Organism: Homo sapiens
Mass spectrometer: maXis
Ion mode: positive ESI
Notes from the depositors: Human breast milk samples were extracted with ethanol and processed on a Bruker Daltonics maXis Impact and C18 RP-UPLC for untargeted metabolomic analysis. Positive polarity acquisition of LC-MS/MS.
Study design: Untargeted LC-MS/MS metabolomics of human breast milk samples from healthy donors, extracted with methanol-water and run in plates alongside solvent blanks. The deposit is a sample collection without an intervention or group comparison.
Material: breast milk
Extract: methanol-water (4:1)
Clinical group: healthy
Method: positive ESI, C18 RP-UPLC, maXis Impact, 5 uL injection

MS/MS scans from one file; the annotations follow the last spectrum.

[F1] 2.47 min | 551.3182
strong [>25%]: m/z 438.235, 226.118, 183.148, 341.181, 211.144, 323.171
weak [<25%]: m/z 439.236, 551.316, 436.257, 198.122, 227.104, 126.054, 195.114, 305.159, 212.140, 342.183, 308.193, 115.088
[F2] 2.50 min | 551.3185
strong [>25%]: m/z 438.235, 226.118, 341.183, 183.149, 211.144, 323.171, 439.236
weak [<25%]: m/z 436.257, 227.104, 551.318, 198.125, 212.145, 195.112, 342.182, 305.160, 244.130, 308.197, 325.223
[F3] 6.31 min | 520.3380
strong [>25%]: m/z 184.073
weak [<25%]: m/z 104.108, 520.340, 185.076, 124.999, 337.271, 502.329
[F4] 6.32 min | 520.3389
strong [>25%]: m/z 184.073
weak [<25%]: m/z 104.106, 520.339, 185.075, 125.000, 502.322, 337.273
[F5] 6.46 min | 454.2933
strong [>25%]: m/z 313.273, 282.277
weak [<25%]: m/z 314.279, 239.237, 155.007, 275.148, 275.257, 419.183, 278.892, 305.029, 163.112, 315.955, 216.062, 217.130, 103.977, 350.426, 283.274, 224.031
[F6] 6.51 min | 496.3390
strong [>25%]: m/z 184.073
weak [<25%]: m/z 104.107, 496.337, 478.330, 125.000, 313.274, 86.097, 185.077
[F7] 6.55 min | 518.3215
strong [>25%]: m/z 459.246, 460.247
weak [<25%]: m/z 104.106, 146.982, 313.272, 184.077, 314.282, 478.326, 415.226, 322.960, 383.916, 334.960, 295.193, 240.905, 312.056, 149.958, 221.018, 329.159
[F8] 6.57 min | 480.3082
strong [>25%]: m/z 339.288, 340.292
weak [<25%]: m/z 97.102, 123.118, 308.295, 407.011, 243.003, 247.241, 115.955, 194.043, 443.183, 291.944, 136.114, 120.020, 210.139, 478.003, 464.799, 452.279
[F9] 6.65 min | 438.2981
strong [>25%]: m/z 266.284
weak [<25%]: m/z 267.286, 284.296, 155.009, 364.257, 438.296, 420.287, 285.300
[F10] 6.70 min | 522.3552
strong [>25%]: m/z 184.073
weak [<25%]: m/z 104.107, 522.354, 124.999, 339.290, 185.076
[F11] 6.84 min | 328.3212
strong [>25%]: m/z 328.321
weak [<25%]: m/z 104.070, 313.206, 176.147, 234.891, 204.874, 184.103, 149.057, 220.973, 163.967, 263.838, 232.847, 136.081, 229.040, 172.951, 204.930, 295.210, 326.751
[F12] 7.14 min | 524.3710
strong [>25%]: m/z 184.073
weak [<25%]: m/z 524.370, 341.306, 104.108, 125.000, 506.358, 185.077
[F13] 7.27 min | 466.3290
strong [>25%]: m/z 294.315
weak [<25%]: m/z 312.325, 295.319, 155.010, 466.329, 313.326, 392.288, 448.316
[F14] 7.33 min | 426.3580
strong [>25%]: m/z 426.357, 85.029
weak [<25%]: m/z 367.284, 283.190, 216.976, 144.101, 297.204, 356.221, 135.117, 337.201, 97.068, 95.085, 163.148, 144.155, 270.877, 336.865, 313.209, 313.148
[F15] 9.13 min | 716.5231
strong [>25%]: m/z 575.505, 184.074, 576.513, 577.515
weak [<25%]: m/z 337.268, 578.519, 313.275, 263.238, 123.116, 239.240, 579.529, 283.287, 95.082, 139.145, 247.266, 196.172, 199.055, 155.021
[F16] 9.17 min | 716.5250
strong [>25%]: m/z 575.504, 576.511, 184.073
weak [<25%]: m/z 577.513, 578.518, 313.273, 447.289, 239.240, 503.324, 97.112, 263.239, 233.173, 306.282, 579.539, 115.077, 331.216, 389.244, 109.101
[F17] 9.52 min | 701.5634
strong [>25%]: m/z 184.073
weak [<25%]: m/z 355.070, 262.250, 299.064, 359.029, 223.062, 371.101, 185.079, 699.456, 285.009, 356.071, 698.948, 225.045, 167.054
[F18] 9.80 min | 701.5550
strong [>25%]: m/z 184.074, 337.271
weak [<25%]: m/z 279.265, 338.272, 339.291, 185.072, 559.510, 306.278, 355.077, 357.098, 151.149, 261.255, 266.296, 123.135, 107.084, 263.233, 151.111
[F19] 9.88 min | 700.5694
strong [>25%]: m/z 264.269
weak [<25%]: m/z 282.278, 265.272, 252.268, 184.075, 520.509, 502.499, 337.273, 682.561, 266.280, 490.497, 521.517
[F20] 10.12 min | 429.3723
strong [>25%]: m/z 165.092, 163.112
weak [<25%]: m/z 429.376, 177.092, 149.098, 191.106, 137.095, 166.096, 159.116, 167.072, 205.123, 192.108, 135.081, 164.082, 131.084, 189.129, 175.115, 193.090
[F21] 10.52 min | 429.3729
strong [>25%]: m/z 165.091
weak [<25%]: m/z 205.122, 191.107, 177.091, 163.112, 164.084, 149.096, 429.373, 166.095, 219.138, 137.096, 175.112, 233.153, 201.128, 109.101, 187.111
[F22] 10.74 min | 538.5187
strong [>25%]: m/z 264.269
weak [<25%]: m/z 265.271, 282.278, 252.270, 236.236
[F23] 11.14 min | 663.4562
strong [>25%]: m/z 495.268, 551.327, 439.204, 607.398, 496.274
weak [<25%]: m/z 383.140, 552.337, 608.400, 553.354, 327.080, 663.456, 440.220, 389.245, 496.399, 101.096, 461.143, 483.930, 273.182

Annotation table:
F1 (551.3182): Likely formula C26H42N6O7 ([M+H]+, ion C26H43N6O7+). Class: Polypeptides.
Structure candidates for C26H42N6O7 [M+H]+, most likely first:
CCC(C)C(N)C(=O)N1CCCC1C(=O)N1CCCC1C(=O)NC(CCC(N)=O)C(=O)N1CCCC1C(=O)O (in silico), p=0.08
CC(C)CC(N)C(=O)N1CCCC1C(=O)N1CCCC1C(=O)NC(CCC(N)=O)C(=O)N1CCCC1C(=O)O (in silico), p=0.04
none of these, p=0.88
F2 (551.3185): Likely formula C26H42N6O7 ([M+H]+, ion C26H43N6O7+). (p = 0.99).
Structure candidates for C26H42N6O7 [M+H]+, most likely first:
CCC(C)C(N)C(=O)N1CCCC1C(=O)N1CCCC1C(=O)NC(CCC(N)=O)C(=O)N1CCCC1C(=O)O (in silico), p=0.08
CC(C)CC(N)C(=O)N1CCCC1C(=O)N1CCCC1C(=O)NC(CCC(N)=O)C(=O)N1CCCC1C(=O)O (in silico), p=0.04
none of these, p=0.88
F3 (520.3380): [M+H]+ of LPC 18:2, C26H50NO7P (rule-based lipid annotation).
F4 (520.3389): Fragments are those of a lysophosphatidylcholine. Mass fits LPC 18:2, C26H50NO7P, as [M+H]+.
F5 (454.2933): Lipid: LPE 16:0 (C21H44NO7P, [M+H]+). The spectrum gives chain length, not branching or attachment site.
F6 (496.3390): LPC 16:0, C24H50NO7P, [M+H]+; lysophosphatidylcholine by its class-specific fragments.
F7 (518.3215): Lipid LPC 16:0 (C24H50NO7P, [M+Na]+); chains and positions are not fixed.
F8 (480.3082): Ion formula C23H47NO7P+; adduct and structure open. Class: Glycerophospholipids. (p = 0.99)
F9 (438.2981): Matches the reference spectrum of LPE O-16:1: C21H44NO6P, ion [M+H]+. Compound class: ether lysophosphatidylethanolamine.
F10 (522.3552): LPC 18:1, C26H52NO7P, [M+H]+; lysophosphatidylcholine by its class-specific fragments.
F11 (328.3212): Ion formula C20H42NO2+; adduct and structure open.
F12 (524.3710): Level 3: LPC 18:0 | C26H54NO7P | [M+H]+.
F13 (466.3290): Likely formula C23H48NO6P ([M+H]+, ion C23H49NO6P+). Class: Glycerophospholipids.
Structure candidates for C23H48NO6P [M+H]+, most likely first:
CCCCCCCCC=CCCCCCCCCNCCOP(=O)(O)OCC(O)CO (in silico), p=0.09
none of these, p=0.91
F14 (426.3580): acylcarnitine; CAR 18:1; C25H47NO4; [M+H]+.
F15 (716.5231): Ion formula C39H75NO8P+; adduct and structure open. Class: Glycerophospholipids. (p = 1.00)
F16 (716.5250): Ion formula C39H75NO8P+; adduct and structure open. Class: Glycerophospholipids.
F17 (701.5634): Likely formula C39H77N2O6P ([M+H]+, ion C39H78N2O6P+). (p = 0.93)
F18 (701.5550): Lipid: SM 34:2;O2 (C39H77N2O6P, [M+H]+).
F19 (700.5694): Lipid: HexCer 18:1;O2/16:0 (C40H77NO8, [M+H]+).
F20 (429.3723): Ion formula C29H49O2+; adduct and structure open. (p = 0.99)
F21 (429.3729): Ion formula C29H49O2+; adduct and structure open. Class: Prenol lipids.
Structure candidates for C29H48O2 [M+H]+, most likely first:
Cc1c(C)c2c(c(C)c1O)CCC(C)(C=CCC(C)CCCC(C)CCCC(C)C)O2, p=0.26
none of these, p=0.74
F22 (538.5187): Lipid: Cer 18:1;O2/16:0 (C34H67NO3, [M+H]+).
F23 (663.4562): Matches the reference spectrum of Tris(2,4-di-tert-butylphenyl)phosphate. Formula C42H63O4P, ion [M+H]+, structure CC(C)(C)c1ccc(OP(=O)(Oc2ccc(C(C)(C)C)cc2C(C)(C)C)Oc2ccc(C(C)(C)C)cc2C(C)(C)C)c(C(C)(C)C)c1.
